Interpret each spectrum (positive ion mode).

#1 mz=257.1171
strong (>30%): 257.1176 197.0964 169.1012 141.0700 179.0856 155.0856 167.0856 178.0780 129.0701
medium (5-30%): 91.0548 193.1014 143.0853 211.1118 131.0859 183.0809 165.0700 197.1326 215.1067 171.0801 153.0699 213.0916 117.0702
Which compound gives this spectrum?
Fragments: 197.0964 C14H13O+, 179.0856 C14H11+, 169.1012 C13H13+, 167.0856 C13H11+, 155.0856 C12H11+, 141.0700 C11H9+. The ion is C16H17O3+. RT = 4.9 min

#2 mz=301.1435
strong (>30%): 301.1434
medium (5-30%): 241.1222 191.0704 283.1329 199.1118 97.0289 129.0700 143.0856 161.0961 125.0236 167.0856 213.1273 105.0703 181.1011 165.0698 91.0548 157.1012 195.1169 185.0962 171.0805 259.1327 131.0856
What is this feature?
Fragments: 241.1222 C16H17O2+, 191.0704 C11H11O3+. The ion is C18H21O4+. RT = 4.8 min

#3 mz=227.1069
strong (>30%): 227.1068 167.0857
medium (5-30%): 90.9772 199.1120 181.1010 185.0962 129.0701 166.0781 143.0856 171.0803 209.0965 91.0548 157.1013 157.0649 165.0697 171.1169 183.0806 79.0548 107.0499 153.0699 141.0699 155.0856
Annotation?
Main product ions: 199.1120 C14H15O+, 185.0962 C13H13O+, 181.1010 C14H13+, 167.0857 C13H11+. The ion is C15H15O2+. RT = 4.7 min

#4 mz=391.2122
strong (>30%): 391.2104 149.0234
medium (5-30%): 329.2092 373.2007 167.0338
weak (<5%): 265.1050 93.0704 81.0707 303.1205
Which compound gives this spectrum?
Fragments: 373.2007 C22H29O5+, 167.0338 C8H7O4+, 149.0234 C8H5O3+. The ion is C22H31O6+. RT = 4.8 min

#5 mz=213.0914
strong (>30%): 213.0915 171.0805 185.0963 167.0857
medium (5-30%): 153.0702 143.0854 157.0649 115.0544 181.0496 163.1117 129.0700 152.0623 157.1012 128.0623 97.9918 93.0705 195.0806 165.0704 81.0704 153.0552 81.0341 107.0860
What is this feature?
Fragment formulas: 185.0963 C13H13O+, 171.0805 C12H11O+, 167.0857 C13H11+, 153.0702 C12H9+. The ion is C14H13O2+. RT = 4.7 min

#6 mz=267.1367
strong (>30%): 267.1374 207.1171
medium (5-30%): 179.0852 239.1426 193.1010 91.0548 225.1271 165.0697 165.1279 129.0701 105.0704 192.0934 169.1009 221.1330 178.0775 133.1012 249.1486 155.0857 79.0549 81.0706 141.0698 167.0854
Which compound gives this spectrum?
Assigned ions: 239.1426 C17H19O+, 207.1171 C16H15+, 179.0852 C14H11+. The ion is C18H19O2+. RT = 4.9 min

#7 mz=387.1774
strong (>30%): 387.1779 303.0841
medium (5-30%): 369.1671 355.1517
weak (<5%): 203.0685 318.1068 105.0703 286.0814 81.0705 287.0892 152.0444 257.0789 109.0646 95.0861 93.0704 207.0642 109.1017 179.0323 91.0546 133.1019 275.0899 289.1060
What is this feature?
Fragment formulas: 369.1671 C20H26NaO5+, 355.1517 C19H24NaO5+, 303.0841 C14H16NaO6+. Ion C20H28NaO6+, likely [M+Na]+ of C20H28O6; structure open. RT = 4.8 min

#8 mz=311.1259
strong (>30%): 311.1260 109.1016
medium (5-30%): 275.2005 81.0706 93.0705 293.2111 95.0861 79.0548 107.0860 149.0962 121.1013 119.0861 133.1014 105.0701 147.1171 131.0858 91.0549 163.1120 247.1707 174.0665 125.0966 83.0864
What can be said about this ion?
The ion is C17H20NaO4+. This ion alone may not settle the call. RT = 4.8 min

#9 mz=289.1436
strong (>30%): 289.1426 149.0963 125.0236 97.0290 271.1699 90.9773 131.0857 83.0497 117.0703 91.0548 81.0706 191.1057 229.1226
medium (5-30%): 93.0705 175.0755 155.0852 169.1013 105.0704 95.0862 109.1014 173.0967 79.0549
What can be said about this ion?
Peaks explained: 149.0963 C10H13O+, 125.0236 C6H5O3+, 97.0290 C5H5O2+. The ion is C17H21O4+. RT = 4.7 min

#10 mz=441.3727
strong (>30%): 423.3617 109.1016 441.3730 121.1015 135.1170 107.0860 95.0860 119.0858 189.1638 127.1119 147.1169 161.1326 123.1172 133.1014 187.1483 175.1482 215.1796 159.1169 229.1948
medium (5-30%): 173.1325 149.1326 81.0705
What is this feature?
Fragment formulas: 423.3617 C30H47O+, 135.1170 C10H15+, 121.1015 C9H13+, 109.1016 C8H13+, 107.0860 C8H11+, 95.0860 C7H11+. Ion C30H49O2+, likely [M+H]+ of C30H48O2; structure open. RT = 5.0 min.
Candidates, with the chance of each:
- Soyaspongenol C, CC1(C)C=CC2(C)CCC3(C)C(=CCC4C5(C)CCC(O)C(C)(CO)C5CCC43C)C2C1 as [M+H]+: 14%
- soyasapogenol B, CC1(C)CC(O)C2(C)CCC3(C)C(=CCC4C5(C)CCC(O)C(C)(CO)C5CCC43C)C2C1 as [M+H-H2O]+: 8%
- CC1C(=O)CCC2C1(C)CCC1C2(C)CCC2(C)C3CC(C)(CO)CCC3(CO)CCC12C as [M+H-H2O]+: 3%
- something else: 75%

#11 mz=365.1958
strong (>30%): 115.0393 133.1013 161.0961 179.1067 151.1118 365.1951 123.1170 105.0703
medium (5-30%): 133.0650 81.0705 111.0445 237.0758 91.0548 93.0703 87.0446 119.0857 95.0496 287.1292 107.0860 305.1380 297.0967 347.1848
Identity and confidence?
The ion is C20H29O6+. RT = 4.8 min

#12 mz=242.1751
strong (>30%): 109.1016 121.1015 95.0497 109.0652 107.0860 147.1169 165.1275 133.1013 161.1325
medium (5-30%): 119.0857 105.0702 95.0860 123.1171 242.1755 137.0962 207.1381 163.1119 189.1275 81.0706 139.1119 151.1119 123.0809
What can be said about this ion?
Ion C13H24NO3+, likely [M+NH4]+ of C13H20O3; structure open. RT = 4.7 min

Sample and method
Source: Stachytarpheta cayennensis
Acquired on: Q Exactive
Material: plant
Latitude and longitude as deposited: 21.64 N, 158.07 W
Method: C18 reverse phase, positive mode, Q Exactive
Extract: methanol-water (4:1)
Study: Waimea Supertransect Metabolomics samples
